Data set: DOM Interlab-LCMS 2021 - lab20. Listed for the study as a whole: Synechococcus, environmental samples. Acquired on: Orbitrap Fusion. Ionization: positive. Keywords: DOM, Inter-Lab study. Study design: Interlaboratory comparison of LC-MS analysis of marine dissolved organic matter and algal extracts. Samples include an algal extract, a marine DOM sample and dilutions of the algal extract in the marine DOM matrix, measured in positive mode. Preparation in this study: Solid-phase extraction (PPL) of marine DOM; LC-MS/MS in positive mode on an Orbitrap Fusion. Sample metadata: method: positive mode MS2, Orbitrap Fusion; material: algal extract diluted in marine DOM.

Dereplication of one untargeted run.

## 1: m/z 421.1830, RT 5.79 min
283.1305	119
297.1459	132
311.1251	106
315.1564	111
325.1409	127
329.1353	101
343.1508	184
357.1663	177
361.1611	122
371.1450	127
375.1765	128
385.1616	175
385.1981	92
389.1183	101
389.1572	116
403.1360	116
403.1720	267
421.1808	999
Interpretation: Peaks explained: 403.1720 C22H27O7+, 385.1616 C22H25O6+, 357.1663 C21H25O5+, 343.1508 C20H23O5+. Ion formula C22H29O8+; adduct and structure open. Estimated probability 0.99.

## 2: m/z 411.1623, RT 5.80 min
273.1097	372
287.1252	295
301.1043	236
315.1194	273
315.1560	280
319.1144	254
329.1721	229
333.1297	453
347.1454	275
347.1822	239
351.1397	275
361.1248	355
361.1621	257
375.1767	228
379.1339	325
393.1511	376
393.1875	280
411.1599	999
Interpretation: Ion C20H27O9+, likely [M+H]+ of C20H26O9; structure open. Estimated probability 0.92.

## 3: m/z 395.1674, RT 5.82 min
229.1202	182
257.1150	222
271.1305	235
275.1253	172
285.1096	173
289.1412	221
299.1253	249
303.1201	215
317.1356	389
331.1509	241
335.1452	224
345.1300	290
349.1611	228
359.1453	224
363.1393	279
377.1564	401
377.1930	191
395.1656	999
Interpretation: Ion C20H27O8+, likely [M+H]+ of C20H26O8; structure open. Estimated probability 0.96.

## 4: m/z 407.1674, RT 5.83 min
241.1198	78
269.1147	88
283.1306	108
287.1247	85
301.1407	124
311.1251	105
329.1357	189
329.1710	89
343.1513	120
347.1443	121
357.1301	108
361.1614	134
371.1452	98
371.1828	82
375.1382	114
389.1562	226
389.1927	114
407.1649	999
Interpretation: Main product ions: 389.1562 C21H25O7+, 361.1614 C20H25O6+, 343.1513 C20H23O5+, 329.1357 C19H21O5+, 301.1407 C18H21O4+, 283.1306 C18H19O3+. Ion formula C21H27O8+; adduct and structure open. Estimated probability 0.94.

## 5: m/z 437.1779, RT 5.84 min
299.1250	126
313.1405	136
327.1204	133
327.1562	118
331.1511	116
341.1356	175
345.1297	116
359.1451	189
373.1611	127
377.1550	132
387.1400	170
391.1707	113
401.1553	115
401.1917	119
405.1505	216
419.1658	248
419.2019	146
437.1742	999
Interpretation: Fragments: 419.1658 C22H27O8+, 405.1505 C21H25O8+, 359.1451 C20H23O6+, 341.1356 C20H21O5+. Ion C22H29O9+, likely [M+H]+ of C22H28O9; structure open. Estimated probability 0.91.

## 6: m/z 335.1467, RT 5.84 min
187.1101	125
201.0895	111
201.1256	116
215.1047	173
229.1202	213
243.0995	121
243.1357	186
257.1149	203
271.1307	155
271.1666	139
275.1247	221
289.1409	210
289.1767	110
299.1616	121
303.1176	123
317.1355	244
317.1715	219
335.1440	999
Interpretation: Ion formula C18H23O6+; adduct and structure open. Estimated probability 0.99.

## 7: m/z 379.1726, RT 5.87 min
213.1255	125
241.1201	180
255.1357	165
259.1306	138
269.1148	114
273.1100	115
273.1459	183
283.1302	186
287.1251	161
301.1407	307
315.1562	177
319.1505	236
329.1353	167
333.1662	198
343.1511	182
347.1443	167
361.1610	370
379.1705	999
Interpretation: Fragments: 361.1610 C20H25O6+, 319.1505 C18H23O5+, 301.1407 C18H21O4+. Ion formula C20H27O7+; adduct and structure open. Estimated probability 1.00.

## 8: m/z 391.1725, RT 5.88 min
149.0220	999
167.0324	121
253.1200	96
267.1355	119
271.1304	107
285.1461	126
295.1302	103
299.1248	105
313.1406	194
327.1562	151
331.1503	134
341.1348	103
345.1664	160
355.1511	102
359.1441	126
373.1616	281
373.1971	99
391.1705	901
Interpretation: Ion formula C21H27O7+; adduct and structure open. Estimated probability 1.00.

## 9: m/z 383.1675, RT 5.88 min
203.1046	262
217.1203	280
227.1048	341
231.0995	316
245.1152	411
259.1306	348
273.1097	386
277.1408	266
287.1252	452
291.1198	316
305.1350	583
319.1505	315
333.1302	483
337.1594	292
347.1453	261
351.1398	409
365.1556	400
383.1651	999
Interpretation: Ion C19H27O8+, likely [M+H]+ of C19H26O8; structure open. Estimated probability 0.97.

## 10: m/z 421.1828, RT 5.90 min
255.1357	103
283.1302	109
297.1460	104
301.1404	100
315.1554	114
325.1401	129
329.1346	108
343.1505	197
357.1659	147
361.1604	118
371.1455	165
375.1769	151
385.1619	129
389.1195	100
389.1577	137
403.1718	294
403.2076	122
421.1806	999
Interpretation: Ion C22H29O8+, likely [M+H]+ of C22H28O8; structure open. Estimated probability 0.93.

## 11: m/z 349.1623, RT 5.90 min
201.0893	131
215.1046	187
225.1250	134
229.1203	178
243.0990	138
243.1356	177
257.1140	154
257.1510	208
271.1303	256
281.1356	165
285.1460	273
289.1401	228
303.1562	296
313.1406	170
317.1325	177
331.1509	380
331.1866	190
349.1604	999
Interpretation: Peaks explained: 331.1509 C19H23O5+, 303.1562 C18H23O4+, 289.1401 C17H21O4+, 285.1460 C18H21O3+, 271.1303 C17H19O3+, 257.1510 C17H21O2+. Ion formula C19H25O6+; adduct and structure open. Estimated probability 1.00.

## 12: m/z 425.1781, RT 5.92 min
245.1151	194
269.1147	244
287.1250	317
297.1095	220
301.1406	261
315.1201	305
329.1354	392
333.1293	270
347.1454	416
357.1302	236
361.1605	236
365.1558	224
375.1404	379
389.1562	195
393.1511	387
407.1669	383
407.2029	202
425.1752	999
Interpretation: Assigned ions: 407.1669 C21H27O8+, 393.1511 C20H25O8+, 347.1454 C19H23O6+, 329.1354 C19H21O5+. Ion C21H29O9+, likely [M+H]+ of C21H28O9; structure open. Estimated probability 0.94.

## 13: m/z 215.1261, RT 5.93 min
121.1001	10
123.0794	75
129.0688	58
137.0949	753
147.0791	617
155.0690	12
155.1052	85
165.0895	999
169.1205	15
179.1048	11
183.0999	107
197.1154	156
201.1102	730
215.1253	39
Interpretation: Ion formula C11H19O4+; adduct and structure open. Estimated probability 1.00.

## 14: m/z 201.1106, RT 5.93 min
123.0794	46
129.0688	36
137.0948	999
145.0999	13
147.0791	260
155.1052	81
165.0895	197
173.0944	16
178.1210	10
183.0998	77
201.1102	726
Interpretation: Ion formula C10H17O4+; adduct and structure open. Estimated probability 1.00.

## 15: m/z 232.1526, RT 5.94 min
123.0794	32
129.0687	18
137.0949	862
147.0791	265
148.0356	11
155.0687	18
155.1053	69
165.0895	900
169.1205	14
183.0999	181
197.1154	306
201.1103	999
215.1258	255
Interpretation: Ion formula C11H22NO4+; adduct and structure open. Estimated probability 1.00.

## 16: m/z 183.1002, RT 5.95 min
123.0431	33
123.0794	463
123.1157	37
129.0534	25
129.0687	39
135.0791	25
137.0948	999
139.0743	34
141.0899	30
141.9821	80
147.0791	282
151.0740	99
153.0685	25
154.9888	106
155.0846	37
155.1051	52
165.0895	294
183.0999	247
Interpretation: Ion formula C10H15O3+; adduct and structure open. Estimated probability 1.00.

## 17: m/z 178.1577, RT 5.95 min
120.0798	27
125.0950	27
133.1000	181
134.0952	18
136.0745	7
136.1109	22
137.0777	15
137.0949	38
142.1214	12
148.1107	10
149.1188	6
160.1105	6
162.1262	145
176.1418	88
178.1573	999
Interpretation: Ion C12H20N+, likely [M+H]+ of C12H19N; structure open. Likely class: Benzene and substituted derivatives. Estimated probability 0.97.
Possible structures for C12H19N [M+H]+ (probability): 2,6-Diisopropylaniline, CC(C)c1cccc(C(C)C)c1N: 30%; other: 70%

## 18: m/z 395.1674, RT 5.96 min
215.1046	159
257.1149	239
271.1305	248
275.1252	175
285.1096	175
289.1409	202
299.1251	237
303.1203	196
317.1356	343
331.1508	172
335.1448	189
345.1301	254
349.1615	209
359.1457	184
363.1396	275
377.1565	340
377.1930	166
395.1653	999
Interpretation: Ion C20H27O8+, likely [M+H]+ of C20H26O8; structure open. Estimated probability 0.94.

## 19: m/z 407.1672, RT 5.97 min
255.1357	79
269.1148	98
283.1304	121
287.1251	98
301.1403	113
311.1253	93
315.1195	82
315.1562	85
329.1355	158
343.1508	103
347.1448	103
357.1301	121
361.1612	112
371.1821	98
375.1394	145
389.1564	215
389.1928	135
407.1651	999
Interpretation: Ion formula C21H27O8+; adduct and structure open. Estimated probability 1.00.

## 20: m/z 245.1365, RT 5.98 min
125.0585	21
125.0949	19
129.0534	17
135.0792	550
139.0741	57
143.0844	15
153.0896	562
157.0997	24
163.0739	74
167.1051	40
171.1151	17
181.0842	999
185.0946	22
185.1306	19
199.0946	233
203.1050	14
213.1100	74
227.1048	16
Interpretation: Assigned ions: 199.0946 C10H15O4+, 181.0842 C10H13O3+, 153.0896 C9H13O2+, 135.0792 C9H11O+. Ion C12H21O5+, likely [M+H]+ of C12H20O5; structure open. Estimated probability 0.97.

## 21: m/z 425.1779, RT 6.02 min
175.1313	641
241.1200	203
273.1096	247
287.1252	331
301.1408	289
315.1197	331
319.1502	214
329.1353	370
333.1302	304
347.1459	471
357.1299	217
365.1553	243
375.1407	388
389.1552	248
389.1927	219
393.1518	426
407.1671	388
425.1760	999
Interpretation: Main product ions: 407.1671 C21H27O8+, 393.1518 C20H25O8+, 347.1459 C19H23O6+, 175.1313 C9H19O3+. Ion C21H29O9+, likely [M+H]+ of C21H28O9; structure open. Estimated probability 0.93.

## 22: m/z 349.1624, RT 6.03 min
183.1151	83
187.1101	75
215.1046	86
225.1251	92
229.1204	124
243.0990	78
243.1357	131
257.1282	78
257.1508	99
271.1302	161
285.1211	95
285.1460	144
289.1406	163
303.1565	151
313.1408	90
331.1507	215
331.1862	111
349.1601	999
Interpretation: Fragment formulas: 331.1507 C19H23O5+, 303.1565 C18H23O4+, 289.1406 C17H21O4+, 285.1460 C18H21O3+, 271.1302 C17H19O3+, 243.1357 C16H19O2+. Ion formula C19H25O6+; adduct and structure open. Estimated probability 1.00.

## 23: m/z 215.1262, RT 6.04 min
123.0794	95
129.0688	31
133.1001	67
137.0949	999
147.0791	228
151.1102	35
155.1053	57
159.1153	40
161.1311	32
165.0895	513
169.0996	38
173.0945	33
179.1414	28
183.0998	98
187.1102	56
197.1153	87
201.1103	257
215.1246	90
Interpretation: Ion C11H19O4+, likely [M+H]+ of C11H18O4; structure open. Estimated probability 0.93.

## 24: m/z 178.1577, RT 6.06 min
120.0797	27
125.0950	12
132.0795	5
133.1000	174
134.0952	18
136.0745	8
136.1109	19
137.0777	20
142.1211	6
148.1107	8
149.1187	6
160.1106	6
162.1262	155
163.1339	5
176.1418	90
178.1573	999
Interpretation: Ion C12H20N+, likely [M+H]+ of C12H19N; structure open. Likely class: Benzene and substituted derivatives. Estimated probability 0.98.
Possible structures for C12H19N [M+H]+ (probability): 2,6-Diisopropylaniline, CC(C)c1cccc(C(C)C)c1N: 31%; other: 69%

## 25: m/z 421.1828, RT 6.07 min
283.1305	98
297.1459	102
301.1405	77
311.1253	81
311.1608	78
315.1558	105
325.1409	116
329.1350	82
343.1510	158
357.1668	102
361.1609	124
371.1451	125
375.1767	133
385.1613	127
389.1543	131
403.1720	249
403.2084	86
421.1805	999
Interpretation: Ion formula C22H29O8+; adduct and structure open. Estimated probability 1.00.

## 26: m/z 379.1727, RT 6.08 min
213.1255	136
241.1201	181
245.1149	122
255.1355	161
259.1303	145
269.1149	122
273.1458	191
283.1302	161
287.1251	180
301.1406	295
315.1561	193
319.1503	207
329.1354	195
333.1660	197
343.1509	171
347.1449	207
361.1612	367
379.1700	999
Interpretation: Ion formula C20H27O7+; adduct and structure open. Estimated probability 1.00.

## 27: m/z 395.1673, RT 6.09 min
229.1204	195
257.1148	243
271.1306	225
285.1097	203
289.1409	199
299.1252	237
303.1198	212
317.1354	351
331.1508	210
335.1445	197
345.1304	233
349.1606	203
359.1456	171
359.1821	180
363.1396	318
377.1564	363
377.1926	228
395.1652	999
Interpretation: Fragment formulas: 377.1564 C20H25O7+, 317.1354 C18H21O5+. Ion C20H27O8+, likely [M+H]+ of C20H26O8; structure open. Estimated probability 0.93.

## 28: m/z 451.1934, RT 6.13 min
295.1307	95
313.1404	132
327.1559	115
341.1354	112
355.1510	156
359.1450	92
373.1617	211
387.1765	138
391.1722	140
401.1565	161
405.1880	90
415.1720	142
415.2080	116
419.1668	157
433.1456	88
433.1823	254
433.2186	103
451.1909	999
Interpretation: Ion C23H31O9+, likely [M+H]+ of C23H30O9; structure open. Estimated probability 0.87.

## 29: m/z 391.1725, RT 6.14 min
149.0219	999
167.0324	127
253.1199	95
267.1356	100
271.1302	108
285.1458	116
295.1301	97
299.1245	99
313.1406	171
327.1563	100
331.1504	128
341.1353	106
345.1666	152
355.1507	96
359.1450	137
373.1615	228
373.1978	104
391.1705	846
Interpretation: Main product ions: 373.1615 C21H25O6+, 359.1450 C20H23O6+, 345.1666 C20H25O5+, 331.1504 C19H23O5+, 313.1406 C19H21O4+, 149.0219 C8H5O3+. Ion formula C21H27O7+; adduct and structure open. Estimated probability 1.00.
